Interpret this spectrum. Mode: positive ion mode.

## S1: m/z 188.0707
strong (>30%): 146.060 [C9H8NO+ (C2H2O lost)] 188.071 [precursor]
medium (5-30%): 86.097 113.029 117.066 118.065 [C8H8N+ (C3H2O2 lost)] 126.028 130.066 135.010 135.946 143.074 [C10H9N+•] 144.081 [C10H10N+ (CO2 lost)] 147.096 163.935 165.039 171.097 181.950
weak (<5%): 91.054 [C7H7+ (C4H3NO2 lost)] 113.966 115.054 [C9H7+ (C2H3NO2 lost)] 117.052 128.077 128.949 145.135 166.029 177.023 186.191
Assignment: Composition C11H10NO2+; not identified further. Confidence 0.99. Retention 144 s.

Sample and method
Species: Homo sapiens
MS platform: maXis
Preparation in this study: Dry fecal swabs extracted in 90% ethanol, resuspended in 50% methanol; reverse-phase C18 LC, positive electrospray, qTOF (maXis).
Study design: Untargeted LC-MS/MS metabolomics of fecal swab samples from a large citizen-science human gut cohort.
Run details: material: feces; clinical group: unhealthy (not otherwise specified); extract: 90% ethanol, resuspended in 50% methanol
Title: AmericanGut3K dataset
Keywords: Fecal
Repository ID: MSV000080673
